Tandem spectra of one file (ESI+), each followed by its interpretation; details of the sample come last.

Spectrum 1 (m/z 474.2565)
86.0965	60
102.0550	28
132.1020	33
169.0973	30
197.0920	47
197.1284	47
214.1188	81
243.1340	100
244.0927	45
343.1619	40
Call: C20H36N5O8+; most likely C20H35N5O8 as [M+H]+. No structure assigned. Estimated probability 0.96. It comes off at 96 s.
Assigned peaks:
- 86.0965: C5H12N+
- 102.0550: C4H8NO2+
- 132.1020: C6H14NO2+
- 169.0973: C8H13N2O2+
- 197.0920: C9H13N2O3+
- 197.1284: C10H17N2O2+
- 214.1188: C9H16N3O3+
- 243.1340: C11H19N2O4+
- 244.0927: C9H14N3O5+
- 343.1619: C14H23N4O6+
Chance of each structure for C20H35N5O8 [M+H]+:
- CC(C)CC(NC(=O)C(CCC(=O)O)NC(=O)C(CC(N)=O)NC(=O)C(N)C(C)C)C(=O)O (in silico), p=10%
- CCC(C)C(NC(=O)C(CCC(=O)O)NC(=O)C(CC(N)=O)NC(=O)C(N)C(C)C)C(=O)O (in silico), p=5%
- none of these, p=85%

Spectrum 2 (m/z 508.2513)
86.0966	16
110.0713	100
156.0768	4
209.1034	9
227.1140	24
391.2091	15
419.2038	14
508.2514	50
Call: C22H34N7O7+; most likely C22H33N7O7 as [M+H]+. No structure assigned. Likely class: Polypeptides. Estimated probability 0.96. It comes off at 99 s.
Assigned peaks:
- 86.0966: C5H12N+
- 110.0713: C5H8N3+
- 156.0768: C6H10N3O2+
- 209.1034: C9H13N4O2+
- 227.1140: C9H15N4O3+
- 391.2091: C18H27N6O4+
- 419.2038: C19H27N6O5+ loss of C3H7NO2
- 508.2514: C22H34N7O7+ precursor
Chance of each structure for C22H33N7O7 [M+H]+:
- CCC(C)C(NC(=O)CNC(=O)C1CCC(=O)N1)C(=O)NC(Cc1cnc[nH]1)C(=O)NC(C)C(=O)O (in silico), p=21%
- none of these, p=79%

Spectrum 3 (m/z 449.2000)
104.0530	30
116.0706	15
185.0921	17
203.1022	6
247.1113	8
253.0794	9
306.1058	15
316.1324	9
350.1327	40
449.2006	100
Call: C19H30N4NaO7+; most likely C19H30N4O7 as [M+Na]+. No structure assigned. Likely class: Polypeptides. Estimated probability 0.93. It comes off at 102 s.
Assigned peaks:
- 116.0706: C5H10NO2+
- 185.0921: C8H13N2O3+
- 203.1022: C8H15N2O4+
- 253.0794: C9H14N2NaO5+
- 306.1058: C12H17N3NaO5+
- 350.1327: C14H21N3NaO6+ loss of C5H9NO
- 449.2006: C19H30N4NaO7+ precursor
Chance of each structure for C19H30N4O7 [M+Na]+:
- CC(C)C(NC(=O)C1CCCN1C(=O)C(NC(=O)C1CCC(=O)N1)C(C)O)C(=O)O (in silico), p=15%
- none of these, p=85%

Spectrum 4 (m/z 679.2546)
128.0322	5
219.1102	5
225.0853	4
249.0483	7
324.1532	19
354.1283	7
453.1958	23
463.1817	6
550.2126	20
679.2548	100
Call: C27H40N6NaO13+; most likely C27H40N6O13 as [M+Na]+. No structure assigned. Estimated probability 0.96. It comes off at 107 s.
Assigned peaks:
- 128.0322: C3H7NNaO3+
- 219.1102: C10H16N2NaO2+
- 249.0483: C9H10N2NaO5+
- 324.1532: C13H23N3NaO5+
- 550.2126: C22H33N5NaO10+
- 679.2548: C27H40N6NaO13+ precursor

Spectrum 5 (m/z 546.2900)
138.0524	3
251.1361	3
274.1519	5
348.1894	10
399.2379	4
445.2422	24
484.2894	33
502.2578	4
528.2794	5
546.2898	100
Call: C25H41N5NaO7+; most likely C25H41N5O7 as [M+Na]+. No structure assigned. Likely class: Polypeptides. Estimated probability 1.00. It comes off at 107 s.
Assigned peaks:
- 138.0524: C5H9NNaO2+
- 445.2422: C21H34N4NaO5+
- 484.2894: C24H39N5NaO4+ loss of CH2O3
- 528.2794: C25H39N5NaO6+ loss of H2O
- 546.2898: C25H41N5NaO7+ precursor

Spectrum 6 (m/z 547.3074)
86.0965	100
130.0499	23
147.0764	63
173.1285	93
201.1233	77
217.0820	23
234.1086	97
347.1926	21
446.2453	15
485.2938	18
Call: C23H43N6O9+; most likely C23H42N6O9 as [M+H]+. No structure assigned. Estimated probability 0.97. It comes off at 109 s.
Assigned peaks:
- 86.0965: C5H12N+
- 130.0499: C5H8NO3+
- 147.0764: C5H11N2O3+
- 173.1285: C8H17N2O2+
- 201.1233: C9H17N2O3+
- 217.0820: C8H13N2O5+
- 234.1086: C8H16N3O5+
- 347.1926: C14H27N4O6+

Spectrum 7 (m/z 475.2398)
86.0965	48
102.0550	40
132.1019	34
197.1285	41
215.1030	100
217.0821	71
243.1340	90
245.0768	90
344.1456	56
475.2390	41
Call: C20H35N4O9+; most likely C20H34N4O9 as [M+H]+. No structure assigned. Likely class: Polypeptides. Estimated probability 0.96. It comes off at 109 s.
Assigned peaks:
- 86.0965: C5H12N+
- 102.0550: C4H8NO2+
- 132.1019: C6H14NO2+
- 197.1285: C10H17N2O2+
- 215.1030: C9H15N2O4+
- 217.0821: C8H13N2O5+
- 243.1340: C11H19N2O4+
- 245.0768: C9H13N2O6+
- 344.1456: C14H22N3O7+
- 475.2390: C20H35N4O9+ precursor

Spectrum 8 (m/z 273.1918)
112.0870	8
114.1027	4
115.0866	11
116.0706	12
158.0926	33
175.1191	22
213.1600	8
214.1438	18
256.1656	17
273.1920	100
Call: Arg-C6:0, C12H24N4O3, [M+H]+, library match (level 2). SMILES CCCCCC(=O)NC(CCCNC(=N)N)C(=O)O. It comes off at 110 s.
Assigned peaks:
- 112.0870: C5H10N3+
- 114.1027: C5H12N3+
- 115.0866: C5H11N2O+
- 116.0706: C5H10NO2+
- 158.0926: C6H12N3O2+ from *C(CCCNC(=N)N)C(=O)O
- 175.1191: C6H15N4O2+ from *NC(CCCNC(=N)N)C(=O)O
- 213.1600: C11H21N2O2+ loss of CH4N2O
- 214.1438: C11H20NO3+ from *CCCC(NC(=O)CCCCC)C(=O)O
- 256.1656: C12H22N3O3+ loss of NH3
- 273.1920: C12H25N4O3+ precursor

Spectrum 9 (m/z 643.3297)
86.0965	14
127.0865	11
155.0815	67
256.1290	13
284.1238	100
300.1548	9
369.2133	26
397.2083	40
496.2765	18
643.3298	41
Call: C28H47N6O11+; most likely C28H46N6O11 as [M+H]+. No structure assigned. Likely class: Polypeptides. Estimated probability 0.99. It comes off at 110 s.
Assigned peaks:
- 86.0965: C5H12N+
- 127.0865: C6H11N2O+
- 155.0815: C7H11N2O2+
- 256.1290: C11H18N3O4+
- 284.1238: C12H18N3O5+
- 300.1548: C13H22N3O5+
- 643.3298: C28H47N6O11+ precursor

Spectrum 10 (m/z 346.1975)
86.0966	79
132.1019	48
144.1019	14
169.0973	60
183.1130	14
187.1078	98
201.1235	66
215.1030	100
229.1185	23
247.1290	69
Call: C15H28N3O6+; most likely C15H27N3O6 as [M+H]+. No structure assigned. Likely class: Polypeptides. Estimated probability 0.99. It comes off at 114 s.
Assigned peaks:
- 86.0966: C5H12N+
- 132.1019: C6H14NO2+
- 144.1019: C7H14NO2+
- 169.0973: C8H13N2O2+
- 183.1130: C9H15N2O2+
- 187.1078: C8H15N2O3+
- 201.1235: C9H17N2O3+
- 215.1030: C9H15N2O4+
- 229.1185: C10H17N2O4+
- 247.1290: C10H19N2O5+ loss of C5H9NO
Chance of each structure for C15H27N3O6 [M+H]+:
- Val-Asp-Ile, CCC(C)C(NC(=O)C(CC(=O)O)NC(=O)C(N)C(C)C)C(=O)O, p=6%
- Asp-Val-Ile, CCC(C)C(NC(=O)C(NC(=O)C(N)CC(=O)O)C(C)C)C(=O)O, p=4%
- Leu-Asp-Val, CC(C)CC(N)C(=O)NC(CC(=O)O)C(=O)NC(C(=O)O)C(C)C, p=4%
- Val-Asp-Leu, CC(C)CC(NC(=O)C(CC(=O)O)NC(=O)C(N)C(C)C)C(=O)O, p=3%
- Asp-Val-Leu, CC(C)CC(NC(=O)C(NC(=O)C(N)CC(=O)O)C(C)C)C(=O)O, p=3%
- none of these, p=80%

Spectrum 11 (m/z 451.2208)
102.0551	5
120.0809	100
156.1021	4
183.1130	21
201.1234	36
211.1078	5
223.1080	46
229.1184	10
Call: The ion is C21H31N4O7+. Likely class: Polypeptides. Estimated probability 1.00. It comes off at 116 s.
Assigned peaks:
- 102.0551: C4H8NO2+
- 120.0809: C8H10N+
- 156.1021: C8H14NO2+
- 183.1130: C9H15N2O2+
- 201.1234: C9H17N2O3+
- 211.1078: C10H15N2O3+
- 223.1080: C11H15N2O3+
- 229.1184: C10H17N2O4+

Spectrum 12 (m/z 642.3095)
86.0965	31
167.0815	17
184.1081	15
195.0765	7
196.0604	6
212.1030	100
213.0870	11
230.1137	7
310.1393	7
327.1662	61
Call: The ion is C27H44N7O11+. Likely class: Polypeptides. Estimated probability 0.99. It comes off at 116 s.
Assigned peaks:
- 86.0965: C5H12N+
- 167.0815: C8H11N2O2+
- 184.1081: C8H14N3O2+
- 195.0765: C9H11N2O3+
- 196.0604: C9H10NO4+
- 212.1030: C9H14N3O3+
- 213.0870: C9H13N2O4+
- 230.1137: C9H16N3O4+
- 310.1393: C14H20N3O5+

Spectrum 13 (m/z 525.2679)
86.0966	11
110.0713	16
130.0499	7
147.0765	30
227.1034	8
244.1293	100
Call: The ion is C23H37N6O8+. Likely class: Polypeptides. Estimated probability 0.93. It comes off at 116 s.
Assigned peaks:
- 86.0966: C5H12N+
- 110.0713: C5H8N3+
- 130.0499: C5H8NO3+
- 147.0765: C5H11N2O3+
- 244.1293: C10H18N3O4+

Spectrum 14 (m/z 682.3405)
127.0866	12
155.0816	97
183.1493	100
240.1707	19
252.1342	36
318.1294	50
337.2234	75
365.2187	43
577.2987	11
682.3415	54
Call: C30H48N7O11+; most likely C30H47N7O11 as [M+H]+. No structure assigned. Estimated probability 0.98. It comes off at 117 s.
Assigned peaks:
- 127.0866: C6H11N2O+
- 155.0816: C7H11N2O2+
- 183.1493: C10H19N2O+
- 240.1707: C12H22N3O2+
- 252.1342: C12H18N3O3+
- 318.1294: C12H20N3O7+
- 577.2987: C27H41N6O8+
- 682.3415: C30H48N7O11+ precursor

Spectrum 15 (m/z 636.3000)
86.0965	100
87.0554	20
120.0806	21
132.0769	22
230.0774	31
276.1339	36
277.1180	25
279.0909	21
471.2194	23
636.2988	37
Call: C28H42N7O10+; most likely C28H41N7O10 as [M+H]+. No structure assigned. Likely class: Carboxylic acids and derivatives. Estimated probability 0.97. It comes off at 119 s.
Assigned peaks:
- 86.0965: C5H12N+
- 87.0554: C3H7N2O+
- 120.0806: C8H10N+
- 132.0769: C4H10N3O2+
- 230.0774: C8H12N3O5+
- 276.1339: C14H18N3O3+
- 277.1180: C14H17N2O4+
- 279.0909: C20H11N2+
- 471.2194: C19H31N6O8+
- 636.2988: C28H42N7O10+ precursor
Chance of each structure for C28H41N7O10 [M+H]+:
- CCC(C)C(N)C(=O)NC(CC(N)=O)C(=O)NC(CC(=O)O)C(=O)NC(CCC(N)=O)C(=O)NC(Cc1ccccc1)C(=O)O (in silico), p=13%
- none of these, p=87%

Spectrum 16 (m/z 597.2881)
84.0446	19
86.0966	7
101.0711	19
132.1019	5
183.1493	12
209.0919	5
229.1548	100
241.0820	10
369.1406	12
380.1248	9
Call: C26H41N6O10+; most likely C26H40N6O10 as [M+H]+. No structure assigned. Estimated probability 0.96. It comes off at 120 s.
Assigned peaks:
- 84.0446: C4H6NO+
- 86.0966: C5H12N+
- 101.0711: C4H9N2O+
- 132.1019: C6H14NO2+
- 183.1493: C10H19N2O+
- 209.0919: C10H13N2O3+
- 229.1548: C11H21N2O3+
- 241.0820: C10H13N2O5+
- 369.1406: C15H21N4O7+
Chance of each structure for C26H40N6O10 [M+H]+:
- CCC(C)C(NC(=O)C1CCCN1C(=O)C(CCC(N)=O)NC(=O)C(CCC(=O)O)NC(=O)C1CCC(=O)N1)C(=O)O (in silico), p=11%
- CC(C)CC(NC(=O)C1CCCN1C(=O)C(CCC(N)=O)NC(=O)C(CCC(=O)O)NC(=O)C1CCC(=O)N1)C(=O)O (in silico), p=3%
- none of these, p=86%

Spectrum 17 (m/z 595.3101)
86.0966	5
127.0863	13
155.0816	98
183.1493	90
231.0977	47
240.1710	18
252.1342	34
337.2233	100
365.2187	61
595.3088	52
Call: C27H43N6O9+; most likely C27H42N6O9 as [M+H]+. No structure assigned. Estimated probability 0.99. It comes off at 123 s.
Assigned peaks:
- 86.0966: C5H12N+
- 127.0863: C6H11N2O+
- 155.0816: C7H11N2O2+
- 183.1493: C10H19N2O+
- 231.0977: C9H15N2O5+
- 240.1710: C12H22N3O2+
- 252.1342: C12H18N3O3+
- 365.2187: C18H29N4O4+
- 595.3088: C27H43N6O9+ precursor
Chance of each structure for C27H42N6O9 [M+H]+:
- CCC(C)C(NC(=O)C1CCCN1C(=O)CNC(=O)C1CCCN1)C(=O)N1CCCC1C(=O)NC(CC(=O)O)C(=O)O (in silico), p=15%
- none of these, p=85%

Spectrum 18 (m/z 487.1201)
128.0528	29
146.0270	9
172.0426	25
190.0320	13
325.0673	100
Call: C20H27N2O8S2+; most likely C20H26N2O8S2 as [M+H]+. No structure assigned. Likely class: Carboxylic acids and derivatives. Estimated probability 0.99. It comes off at 128 s.
Assigned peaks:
- 128.0528: C6H10NS+
- 146.0270: C5H8NO2S+
- 172.0426: C7H10NO2S+
- 190.0320: C10H8NOS+
- 325.0673: C14H17N2O3S2+
Chance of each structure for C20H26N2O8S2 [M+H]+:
- CC1(C(=O)O)CSC(C2CSC(c3ccccc3OC3OC(CO)C(O)C(O)C3O)=N2)N1 (in silico), p=8%
- CN1C(C(=O)O)CSC1C1CSC(c2ccccc2OC2OC(CO)C(O)C(O)C2O)=N1 (in silico), p=5%
- CC1(C(=O)OC2OC(CO)C(O)C(O)C2O)CSC(C2CSC(c3ccccc3O)=N2)N1 (in silico), p=3%
- none of these, p=84%

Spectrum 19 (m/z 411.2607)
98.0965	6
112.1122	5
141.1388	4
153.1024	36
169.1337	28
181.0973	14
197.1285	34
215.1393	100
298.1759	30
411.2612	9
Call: C20H35N4O5+; most likely C20H34N4O5 as [M+H]+. No structure assigned. Likely class: Polypeptides. Estimated probability 0.96. It comes off at 129 s.
Assigned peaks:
- 98.0965: C6H12N+
- 112.1122: C7H14N+
- 141.1388: C8H17N2+
- 153.1024: C8H13N2O+
- 169.1337: C9H17N2O+
- 181.0973: C9H13N2O2+
- 197.1285: C10H17N2O2+
- 215.1393: C10H19N2O3+
- 298.1759: C14H24N3O4+
- 411.2612: C20H35N4O5+ precursor

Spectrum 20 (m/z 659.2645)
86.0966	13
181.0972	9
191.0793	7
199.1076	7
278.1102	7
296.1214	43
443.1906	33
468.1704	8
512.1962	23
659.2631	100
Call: C28H40N6NaO11+; most likely C28H40N6O11 as [M+Na]+. No structure assigned. Likely class: Polypeptides. Estimated probability 0.92. It comes off at 130 s.
Assigned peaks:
- 86.0966: C5H12N+
- 181.0972: C9H13N2O2+
- 191.0793: C8H12N2NaO2+
- 199.1076: C9H15N2O3+
- 468.1704: C17H27N5NaO9+
- 512.1962: C19H31N5NaO10+
- 659.2631: C28H40N6NaO11+ precursor

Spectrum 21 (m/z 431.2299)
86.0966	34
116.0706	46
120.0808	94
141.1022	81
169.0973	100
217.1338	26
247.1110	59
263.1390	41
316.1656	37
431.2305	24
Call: C22H31N4O5+; most likely C22H30N4O5 as [M+H]+. No structure assigned. Likely class: Polypeptides. Estimated probability 0.97. It comes off at 133 s.
Assigned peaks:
- 86.0966: C5H12N+
- 116.0706: C5H10NO2+
- 120.0808: C8H10N+
- 141.1022: C7H13N2O+
- 169.0973: C8H13N2O2+
- 217.1338: C13H17N2O+
- 263.1390: C14H19N2O3+
- 316.1656: C17H22N3O3+
- 431.2305: C22H31N4O5+ precursor
Chance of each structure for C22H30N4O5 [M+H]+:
- CC(N)C(=O)N1CCCC1C(=O)NC(Cc1ccccc1)C(=O)N1CCCC1C(=O)O (in silico), p=22%
- none of these, p=78%

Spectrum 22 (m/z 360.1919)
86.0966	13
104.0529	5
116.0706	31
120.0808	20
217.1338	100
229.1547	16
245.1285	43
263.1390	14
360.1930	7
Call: The ion is C19H26N3O4+. Likely class: Polypeptides. Possibly formed in the source. Estimated probability 0.99. It comes off at 134 s.
Assigned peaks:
- 86.0966: C5H12N+
- 116.0706: C5H10NO2+
- 120.0808: C8H10N+
- 217.1338: C13H17N2O+
- 229.1547: C11H21N2O3+
- 245.1285: C14H17N2O2+
- 263.1390: C14H19N2O3+ loss of C5H7NO
- 360.1930: C19H26N3O4+ precursor

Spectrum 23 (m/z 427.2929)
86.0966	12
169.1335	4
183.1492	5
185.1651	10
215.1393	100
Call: C21H39N4O5+; most likely C21H38N4O5 as [M+H]+. No structure assigned. Likely class: Polypeptides. Estimated probability 1.00. It comes off at 136 s.
Assigned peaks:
- 86.0966: C5H12N+
- 169.1335: C9H17N2O+
- 183.1492: C10H19N2O+
- 185.1651: C10H21N2O+
- 215.1393: C10H19N2O3+
Chance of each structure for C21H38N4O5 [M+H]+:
- CC(C)CC(NC(=O)C(N)C(C)C)C(=O)N1CCCC1C(=O)NC(C(=O)O)C(C)C, p=30%
- CCC(C)C(NC(=O)C(N)C(C)C)C(=O)N1CCCC1C(=O)NC(C(=O)O)C(C)C (in silico), p=6%
- CC(C)CC(N)C(=O)NC(C(=O)N1CCCC1C(=O)NC(C(=O)O)C(C)C)C(C)C (in silico), p=3%
- CCC(C)C(N)C(=O)NC(C(=O)N1CCCC1C(=O)NC(C(=O)O)C(C)C)C(C)C (in silico), p=3%
- none of these, p=58%

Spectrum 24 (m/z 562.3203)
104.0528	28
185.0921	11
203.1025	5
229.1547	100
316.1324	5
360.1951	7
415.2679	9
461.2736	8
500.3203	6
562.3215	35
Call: C26H45N5NaO7+; most likely C26H45N5O7 as [M+Na]+. No structure assigned. Likely class: Polypeptides. Another ion of the same compound would help confirm this. Estimated probability 0.93. It comes off at 137 s.
Assigned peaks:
- 185.0921: C8H13N2O3+
- 203.1025: C8H15N2O4+
- 229.1547: C11H21N2O3+
- 360.1951: C24H26NO2+
- 461.2736: C22H38N4NaO5+
- 500.3203: C25H43N5NaO4+ loss of CH2O3
- 562.3215: C26H45N5NaO7+ precursor

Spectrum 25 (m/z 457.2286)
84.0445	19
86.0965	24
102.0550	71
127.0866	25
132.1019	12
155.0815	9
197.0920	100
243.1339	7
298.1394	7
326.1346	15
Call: C20H33N4O8+; most likely C20H32N4O8 as [M+H]+. No structure assigned. Estimated probability 0.91. It comes off at 144 s.
Assigned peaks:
- 84.0445: C4H6NO+
- 86.0965: C5H12N+
- 102.0550: C4H8NO2+
- 127.0866: C6H11N2O+
- 132.1019: C6H14NO2+
- 155.0815: C7H11N2O2+
- 197.0920: C9H13N2O3+
- 243.1339: C11H19N2O4+
- 298.1394: C13H20N3O5+
- 326.1346: C14H20N3O6+

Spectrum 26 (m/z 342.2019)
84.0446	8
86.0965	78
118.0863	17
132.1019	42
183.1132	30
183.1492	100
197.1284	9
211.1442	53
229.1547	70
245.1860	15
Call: C16H28N3O5+; most likely C16H27N3O5 as [M+H]+. No structure assigned. Estimated probability 0.86. It comes off at 144 s.
Assigned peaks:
- 84.0446: C4H6NO+
- 86.0965: C5H12N+
- 118.0863: C5H12NO2+
- 132.1019: C6H14NO2+
- 183.1132: C9H15N2O2+
- 183.1492: C10H19N2O+
- 197.1284: C10H17N2O2+
- 211.1442: C11H19N2O2+
- 229.1547: C11H21N2O3+
- 245.1860: C12H25N2O3+ loss of C4H3NO2

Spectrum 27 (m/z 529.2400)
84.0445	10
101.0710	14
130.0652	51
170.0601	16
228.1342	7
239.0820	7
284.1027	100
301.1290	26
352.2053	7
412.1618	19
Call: C25H33N6O7+; most likely C25H32N6O7 as [M+H]+. No structure assigned. Estimated probability 0.94. It comes off at 146 s.
Assigned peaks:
- 84.0445: C4H6NO+
- 101.0710: C4H9N2O+
- 130.0652: C9H8N+
- 170.0601: C11H8NO+
- 228.1342: C10H18N3O3+
- 239.0820: C14H11N2O2+
- 284.1027: C15H14N3O3+
- 412.1618: C20H22N5O5+

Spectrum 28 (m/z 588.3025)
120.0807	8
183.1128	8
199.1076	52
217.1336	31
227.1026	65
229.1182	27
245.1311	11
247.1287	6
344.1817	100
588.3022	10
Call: C29H42N5O8+; most likely C29H41N5O8 as [M+H]+. No structure assigned. Likely class: Polypeptides. Estimated probability 0.98. It comes off at 154 s.
Assigned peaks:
- 120.0807: C8H10N+
- 183.1128: C9H15N2O2+
- 199.1076: C9H15N2O3+
- 217.1336: C13H17N2O+
- 227.1026: C10H15N2O4+
- 229.1182: C10H17N2O4+
- 247.1287: C10H19N2O5+
- 344.1817: C15H26N3O6+
- 588.3022: C29H42N5O8+ precursor
Chance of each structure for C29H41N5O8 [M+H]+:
- CC(C)C(NC(=O)C(CCC(=O)O)NC(=O)C1CCCN1C(=O)C(Cc1ccccc1)NC(=O)C1CCCN1)C(=O)O (in silico), p=18%
- CC(C)C(NC(=O)C(CCC(=O)O)NC(=O)C1CCCN1C(=O)C1CCCN1C(=O)C(N)Cc1ccccc1)C(=O)O (in silico), p=3%
- none of these, p=79%

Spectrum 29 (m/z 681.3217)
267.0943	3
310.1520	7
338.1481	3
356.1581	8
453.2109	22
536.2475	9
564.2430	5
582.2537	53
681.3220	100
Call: C32H46N6NaO9+; most likely C32H46N6O9 as [M+Na]+. No structure assigned. Estimated probability 0.99. It comes off at 158 s.
Assigned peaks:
- 338.1481: C17H21N3NaO3+
- 536.2475: C26H35N5NaO6+
- 564.2430: C27H35N5NaO7+
- 582.2537: C27H37N5NaO8+ loss of C5H9NO
- 681.3220: C32H46N6NaO9+ precursor

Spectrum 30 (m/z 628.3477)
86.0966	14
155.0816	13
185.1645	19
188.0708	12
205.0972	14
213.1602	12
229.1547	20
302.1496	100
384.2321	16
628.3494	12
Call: C31H46N7O7+; most likely C31H45N7O7 as [M+H]+. No structure assigned. Likely class: Polypeptides. Estimated probability 0.95. It comes off at 163 s.
Assigned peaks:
- 86.0966: C5H12N+
- 155.0816: C7H11N2O2+
- 185.1645: C10H21N2O+
- 188.0708: C11H10NO2+
- 205.0972: C11H13N2O2+
- 213.1602: C11H21N2O2+
- 229.1547: C11H21N2O3+
- 302.1496: C16H20N3O3+
- 384.2321: C27H30NO+
- 628.3494: C31H46N7O7+ precursor

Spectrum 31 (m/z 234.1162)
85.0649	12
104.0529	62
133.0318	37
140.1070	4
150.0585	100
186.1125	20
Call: C10H20NO3S+; most likely C10H19NO3S as [M+H]+. No structure assigned. Likely class: Carboxylic acids and derivatives. Estimated probability 1.00. It comes off at 165 s.
Assigned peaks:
- 85.0649: C5H9O+
- 104.0529: C4H10NS+
- 133.0318: C5H9O2S+
- 140.1070: C8H14NO+ loss of C2H6O2S
- 150.0585: C5H12NO2S+ loss of C5H8O
- 186.1125: C9H16NO3+ loss of CH4S

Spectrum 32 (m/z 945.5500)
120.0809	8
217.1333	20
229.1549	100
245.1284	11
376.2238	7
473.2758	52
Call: The ion is C50H73N8O10+. Likely class: Polypeptides. Estimated probability 0.95. It comes off at 165 s.
Assigned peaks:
- 120.0809: C8H10N+
- 217.1333: C13H17N2O+
- 229.1549: C11H21N2O3+
- 245.1284: C14H17N2O2+

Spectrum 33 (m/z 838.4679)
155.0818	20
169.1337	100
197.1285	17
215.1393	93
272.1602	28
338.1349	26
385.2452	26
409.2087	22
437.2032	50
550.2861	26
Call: C38H64N9O12+; most likely C38H60N8O12 as [M+NH4]+. No structure assigned. Likely class: Polypeptides. Estimated probability 0.90. It comes off at 167 s.
Assigned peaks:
- 155.0818: C7H11N2O2+
- 169.1337: C9H17N2O+
- 197.1285: C10H17N2O2+
- 215.1393: C10H19N2O3+
- 272.1602: C12H22N3O4+
Chance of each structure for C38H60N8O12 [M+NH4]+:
- CC(C)CC(NC(=O)C(NC(=O)C1CCCN1C(=O)C(CCC(=O)O)NC(=O)C1CCC(=O)N1)C(C)C)C(=O)NCC(=O)N1CCCC1C(=O)NC(C(=O)O)C(C)C (in silico), p=8%
- CCC(C)C(NC(=O)C(NC(=O)C1CCCN1C(=O)C(CCC(=O)O)NC(=O)C1CCC(=O)N1)C(C)C)C(=O)NCC(=O)N1CCCC1C(=O)NC(C(=O)O)C(C)C (in silico), p=5%
- none of these, p=87%

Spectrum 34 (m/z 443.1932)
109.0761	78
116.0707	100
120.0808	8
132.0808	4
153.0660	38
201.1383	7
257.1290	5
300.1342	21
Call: C22H27N4O6+; most likely C22H26N4O6 as [M+H]+. No structure assigned. Likely class: Carboxylic acids and derivatives. Estimated probability 0.95. It comes off at 176 s.
Assigned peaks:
- 109.0761: C6H9N2+
- 116.0707: C5H10NO2+
- 120.0808: C8H10N+
- 132.0808: C9H10N+
- 153.0660: C7H9N2O2+
- 201.1383: C13H17N2+
- 257.1290: C15H17N2O2+
- 300.1342: C16H18N3O3+

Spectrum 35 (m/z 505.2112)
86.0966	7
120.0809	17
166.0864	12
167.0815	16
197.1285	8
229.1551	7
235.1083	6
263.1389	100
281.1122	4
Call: C24H33N4O6S+; most likely C24H32N4O6S as [M+H]+. No structure assigned. Estimated probability 0.94. It comes off at 178 s.
Assigned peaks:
- 86.0966: C5H12N+
- 120.0809: C8H10N+
- 166.0864: C9H12NO2+
- 167.0815: C8H11N2O2+
- 197.1285: C10H17N2O2+
- 229.1551: C11H21N2O3+
- 235.1083: C12H15N2O3+
- 263.1389: C14H19N2O3+
- 281.1122: C13H17N2O5+
Chance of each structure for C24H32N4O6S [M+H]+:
- CSCCC(NC(=O)C1CCC(=O)N1)C(=O)N1CCCC1C(=O)NC(Cc1ccccc1)C(=O)O (in silico), p=20%
- none of these, p=80%

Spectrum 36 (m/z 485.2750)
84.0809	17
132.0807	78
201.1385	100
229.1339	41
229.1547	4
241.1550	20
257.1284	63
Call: The ion is C26H37N4O5+. Likely class: Carboxylic acids and derivatives. Estimated probability 0.92. It comes off at 180 s.
Assigned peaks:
- 84.0809: C5H10N+
- 132.0807: C9H10N+
- 201.1385: C13H17N2+
- 229.1339: C14H17N2O+
- 229.1547: C11H21N2O3+
- 241.1550: C12H21N2O3+
- 257.1284: C15H17N2O2+

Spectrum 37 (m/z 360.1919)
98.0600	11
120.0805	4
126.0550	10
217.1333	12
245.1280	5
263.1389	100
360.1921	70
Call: The ion is C19H26N3O4+. Likely class: Polypeptides. Estimated probability 1.00. It comes off at 180 s.
Assigned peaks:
- 98.0600: C5H8NO+
- 120.0805: C8H10N+
- 126.0550: C6H8NO2+
- 217.1333: C13H17N2O+
- 245.1280: C14H17N2O2+
- 263.1389: C14H19N2O3+ loss of C5H7NO
- 360.1921: C19H26N3O4+ precursor

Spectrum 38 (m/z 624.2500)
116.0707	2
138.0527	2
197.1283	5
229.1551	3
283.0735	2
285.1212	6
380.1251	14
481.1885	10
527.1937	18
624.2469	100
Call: C29H39N5NaO7S+; most likely C29H39N5O7S as [M+Na]+. No structure assigned. Estimated probability 0.98. It comes off at 183 s.
Assigned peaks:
- 116.0707: C5H10NO2+
- 138.0527: C5H9NNaO2+
- 197.1283: C10H17N2O2+
- 229.1551: C11H21N2O3+
- 285.1212: C14H18N2NaO3+
- 481.1885: C23H30N4NaO4S+
- 527.1937: C24H32N4NaO6S+ loss of C5H7NO
- 624.2469: C29H39N5NaO7S+ precursor
Chance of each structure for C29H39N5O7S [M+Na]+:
- CSCCC(NC(=O)C1CCC(=O)N1)C(=O)N1CCCC1C(=O)NC(Cc1ccccc1)C(=O)N1CCCC1C(=O)O (in silico), p=18%
- none of these, p=82%

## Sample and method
Listed for the study as a whole: Pseudomonas, Bacillus
Acquired on: Q Exactive
Sample: medium: LB; time: 96 hours
Project: Pseud Bac timecourse
